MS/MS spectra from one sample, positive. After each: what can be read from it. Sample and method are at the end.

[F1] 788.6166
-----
- mz=543.6910 int=27
- mz=482.7301 int=34
- mz=433.7195 int=27
- mz=184.0732 int=92 C5H15NO4P+
- mz=109.0907 int=23
- mz=92.0103 int=100
-----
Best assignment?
Level 3: PC 36:1 | C44H86NO8P | [M+H]+. Retention 1.9 min. Collision energy 30.

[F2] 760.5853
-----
- mz=733.4702 int=5
- mz=654.3453 int=4
- mz=645.9195 int=5
- mz=338.2857 int=4
- mz=184.0731 int=100 C5H15NO4P+
- mz=92.0109 int=14
- mz=86.0962 int=5 C5H12N+
- mz=86.0849 int=4
-----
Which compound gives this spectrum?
PC 34:1, C42H82NO8P, [M+H]+; phosphatidylcholine by its class-specific fragments. Sum composition; the individual chains are not resolved. Retention 1.9 min. Collision energy 30.

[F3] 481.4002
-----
- mz=481.3991 int=100 C28H53N2O4+ (precursor)
- mz=397.2349 int=6
- mz=342.2624 int=14 C19H36NO4+
- mz=308.1589 int=5
- mz=243.8997 int=7
- mz=190.2190 int=6
- mz=140.1428 int=70 C9H18N+
- mz=123.1162 int=8 C9H15+
- mz=92.0082 int=13
- mz=84.0809 int=7 C5H10N+
- mz=77.9674 int=5
- mz=58.0653 int=61 C3H8N+
-----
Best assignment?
C28H52N2O4, [M+H]+: Bis(2,2,6,6-tetramethyl-4-piperidyl)sebacate or an isomer (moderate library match). CC1(C)CC(OC(=O)CCCCCCCCC(=O)OC2CC(C)(C)NC(C)(C)C2)CC(C)(C)N1. Compound class: Lipids and lipid-like molecules > Fatty Acyls. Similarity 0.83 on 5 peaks. Retention 2.4 min. Collision energy 30.

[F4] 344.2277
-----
- mz=327.2007 int=10 C14H31O8+ loss of NH3
- mz=260.8943 int=4
- mz=192.9801 int=4
- mz=177.1121 int=15 C8H17O4+
- mz=133.0857 int=67 C6H13O3+
- mz=92.0102 int=9
- mz=92.0049 int=5
- mz=89.0595 int=100 C4H9O2+
- mz=87.0438 int=5 C4H7O2+
- mz=73.0650 int=4 C4H9O+
-----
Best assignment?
C14H30O8, seen as [M+NH4]+; assigned to heptaethylene glycol, OCCOCCOCCOCCOCCOCCOCCO. Likely class: Organooxygen compounds. Retention 2.4 min. Collision energy 30.
Candidates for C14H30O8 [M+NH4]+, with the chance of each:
  heptaethylene glycol, OCCOCCOCCOCCOCCOCCOCCO: 94%
  not listed: 6%

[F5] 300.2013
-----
- mz=283.1751 int=24 C12H27O7+ loss of NH3
- mz=280.1331 int=4
- mz=214.8871 int=4
- mz=196.2149 int=4
- mz=195.1226 int=5 C8H19O5+
- mz=177.1120 int=12
- mz=133.0854 int=63 C6H13O3+
- mz=124.1380 int=4
- mz=92.0075 int=4
- mz=89.0595 int=100 C4H9O2+
- mz=73.9104 int=4
-----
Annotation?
C12H26O7, seen as [M+NH4]+; assigned to Hexaethylene glycol, OCCOCCOCCOCCOCCOCCO. Likely class: Organooxygen compounds. Retention 2.4 min. Collision energy 30.
Candidates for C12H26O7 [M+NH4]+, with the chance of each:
  Hexaethylene glycol, OCCOCCOCCOCCOCCOCCO: 93%
  not listed: 7%

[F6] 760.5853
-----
- mz=714.5026 int=17
- mz=350.4095 int=14
- mz=184.0730 int=100 C5H15NO4P+
- mz=122.1212 int=12
- mz=86.0959 int=12 C5H12N+
-----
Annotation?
PC 34:1, C42H82NO8P, [M+H]+; phosphatidylcholine by its class-specific fragments. Retention 1.4 min. Collision energy 30.

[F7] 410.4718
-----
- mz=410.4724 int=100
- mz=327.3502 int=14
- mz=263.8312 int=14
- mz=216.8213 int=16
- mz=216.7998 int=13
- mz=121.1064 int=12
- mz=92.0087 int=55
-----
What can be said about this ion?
Not annotated. Retention 1.6 min. Collision energy 30.

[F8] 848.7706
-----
- mz=577.5152 int=100
- mz=575.4993 int=59
- mz=549.4847 int=59 C35H65O4+
- mz=543.9266 int=62
- mz=375.0457 int=50
- mz=372.1764 int=56
- mz=339.1313 int=54
- mz=331.6777 int=55
- mz=239.9672 int=44
- mz=184.8934 int=47
- mz=92.0104 int=49
- mz=81.0699 int=49 C6H9+
-----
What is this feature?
Level 3: TG 50:2 | C53H98O6 | [M+NH4]+. Retention 1.5 min. Collision energy 30.

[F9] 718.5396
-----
- mz=550.9351 int=98
- mz=473.4275 int=86
- mz=429.9578 int=80
- mz=393.4174 int=83
- mz=338.8815 int=86
- mz=245.8842 int=82
- mz=184.0734 int=83 C5H15NO4P+
- mz=92.0092 int=100
- mz=54.0856 int=70
- mz=51.9053 int=62
-----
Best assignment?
phosphatidylcholine; PC 31:1; C39H76NO8P; [M+H]+. Retention 1.9 min. Collision energy 30.

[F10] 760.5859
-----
- mz=578.4050 int=4
- mz=184.0729 int=100 C5H15NO4P+
- mz=121.1183 int=5
- mz=113.0475 int=3
- mz=86.0963 int=5 C5H12N+
- mz=58.9375 int=3
- mz=56.0559 int=3
-----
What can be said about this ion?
PC 34:1, C42H82NO8P, [M+H]+; phosphatidylcholine by its class-specific fragments. Retention 1.5 min. Collision energy 30.

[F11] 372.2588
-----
- mz=346.9972 int=7
- mz=280.7523 int=6
- mz=184.8743 int=6
- mz=177.1122 int=18 C8H17O4+
- mz=147.1010 int=12 C7H15O3+
- mz=133.0859 int=61 C6H13O3+
- mz=103.0752 int=8 C5H11O2+
- mz=92.0091 int=23
- mz=89.0595 int=100 C4H9O2+
- mz=87.0441 int=11 C4H7O2+
- mz=60.8972 int=5
- mz=59.0492 int=18 C3H7O+
-----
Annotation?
Likely formula C16H34O8 ([M+NH4]+, ion C16H38NO8+). Likely class: Organooxygen compounds. Retention 2.4 min. Collision energy 30.
Candidates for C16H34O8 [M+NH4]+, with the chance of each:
  CCOCCOCCOCCOCCOCCOCCOCCO: 30%
  not listed: 70%

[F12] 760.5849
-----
- mz=640.4708 int=5
- mz=578.8635 int=4
- mz=536.2826 int=5
- mz=442.6693 int=5
- mz=362.7507 int=4
- mz=184.0727 int=100 C5H15NO4P+
- mz=120.8980 int=4
- mz=92.0088 int=16
- mz=86.0960 int=5 C5H12N+
- mz=75.9613 int=4
- mz=68.0472 int=4
- mz=63.9533 int=4
-----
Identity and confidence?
Fragments are those of a phosphatidylcholine. Mass fits PC 34:1, C42H82NO8P, as [M+H]+. Retention 2.1 min. Collision energy 30.

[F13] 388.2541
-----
- mz=371.2242 int=6
- mz=272.8607 int=4
- mz=177.1122 int=15 C8H17O4+
- mz=133.0857 int=60 C6H13O3+
- mz=103.8658 int=4
- mz=92.0087 int=7
- mz=89.0595 int=100 C4H9O2+
- mz=87.0439 int=6 C4H7O2+
-----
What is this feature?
C16H34O9, seen as [M+NH4]+; assigned to Octaethylene glycol, OCCOCCOCCOCCOCCOCCOCCOCCO. Likely class: Organooxygen compounds. Retention 2.4 min. Collision energy 30.
Candidates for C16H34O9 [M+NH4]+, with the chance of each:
  Octaethylene glycol, OCCOCCOCCOCCOCCOCCOCCOCCO: 91%
  not listed: 9%

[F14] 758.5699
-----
- mz=395.3792 int=27
- mz=296.7816 int=26
- mz=203.0601 int=27
- mz=198.0306 int=29 C8H9NO3P+
- mz=184.0732 int=100 C5H15NO4P+
- mz=139.1660 int=28
-----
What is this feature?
Level 3: PC 34:2 | C42H80NO8P | [M+H]+. Retention 2.1 min. Collision energy 30.

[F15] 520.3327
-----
- mz=479.6866 int=9
- mz=212.0465 int=8
- mz=177.1120 int=10 C8H17O4+
- mz=140.1147 int=7
- mz=133.0855 int=47 C6H13O3+
- mz=92.0087 int=14
- mz=89.0594 int=100 C4H9O2+
- mz=87.0440 int=27 C4H7O2+
- mz=77.9870 int=6
-----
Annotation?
C22H46O12, seen as [M+NH4]+; assigned to undecaethylene glycol, OCCOCCOCCOCCOCCOCCOCCOCCOCCOCCOCCO. Likely class: Organooxygen compounds. Retention 2.4 min. Collision energy 30.
Candidates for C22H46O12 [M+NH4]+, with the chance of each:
  undecaethylene glycol, OCCOCCOCCOCCOCCOCCOCCOCCOCCOCCOCCO: 93%
  not listed: 7%

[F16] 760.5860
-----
- mz=751.7655 int=11
- mz=696.8928 int=11
- mz=380.7348 int=12
- mz=184.0730 int=100 C5H15NO4P+
- mz=159.9654 int=11
- mz=92.0085 int=36
-----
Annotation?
[M+H]+ of PC 34:1, C42H82NO8P (rule-based lipid annotation). Retention 1.6 min. Collision energy 30.

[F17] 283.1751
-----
- mz=270.7964 int=3
- mz=177.1113 int=4 C8H17O4+
- mz=133.0856 int=36 C6H13O3+
- mz=92.0104 int=4
- mz=89.0595 int=100 C4H9O2+
- mz=87.0445 int=3
-----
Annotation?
Composition C12H27O7+; not identified further. Likely class: Organooxygen compounds. Retention 2.4 min. Collision energy 30.

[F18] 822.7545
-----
- mz=551.5042 int=79
- mz=549.4848 int=100 C35H65O4+
- mz=330.3545 int=41
- mz=191.8286 int=36
- mz=184.0720 int=39
- mz=147.8312 int=35
- mz=95.0849 int=40 C7H11+
- mz=83.0855 int=56 C6H11+
- mz=81.0696 int=48 C6H9+
- mz=67.0538 int=31 C5H7+
- mz=59.9833 int=31
- mz=57.0700 int=42 C4H9+
-----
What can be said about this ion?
Lipid: TG 48:1 (C51H96O6, [M+NH4]+). Sum composition; the individual chains are not resolved. Retention 1.5 min. Collision energy 30.

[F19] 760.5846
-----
- mz=678.4356 int=3
- mz=280.2399 int=3
- mz=226.9506 int=5
- mz=216.9240 int=5
- mz=184.0731 int=100 C5H15NO4P+
- mz=92.0096 int=11
- mz=86.0961 int=8 C5H12N+
-----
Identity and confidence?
Level 3: PC 34:1 | C42H82NO8P | [M+H]+. Retention 2.4 min. Collision energy 30.

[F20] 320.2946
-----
- mz=320.2932 int=100 C21H38NO+ (precursor)
- mz=228.2316 int=19 C14H30NO+ loss of C7H8
- mz=223.2212 int=4
- mz=92.0117 int=3
- mz=91.0540 int=28 C7H7+
- mz=72.0203 int=3
- mz=58.0652 int=8 C3H8N+
-----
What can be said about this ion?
Likely formula C21H38NO ([M]+, ion C21H38NO+). Likely class: Benzene and substituted derivatives. Retention 2.4 min. Collision energy 30.
Candidates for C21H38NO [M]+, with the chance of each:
  benzyl-(12-hydroxydodecyl)-dimethylazanium, C[N+](C)(CCCCCCCCCCCCO)Cc1ccccc1: 48%
  benzyl-(2-hydroxydodecyl)-dimethylazanium, CCCCCCCCCCC(O)C[N+](C)(C)Cc1ccccc1: 12%
  benzyl-(11-hydroxydodecyl)-dimethylazanium, CC(O)CCCCCCCCCC[N+](C)(C)Cc1ccccc1: 10%
  not listed: 30%

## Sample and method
Species: Mus musculus
Acquired on: Thermo Q Exactive Orbitrap
Time: 96 h
Material: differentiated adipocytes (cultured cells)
Genotype: wild type
Treatment: branched-chain fatty acid mix (iso-FA 16:0, iso-FA 17:0, anteiso-FA 17:0)
Dose: 100 uM
Strain: 3T3-L1
Title: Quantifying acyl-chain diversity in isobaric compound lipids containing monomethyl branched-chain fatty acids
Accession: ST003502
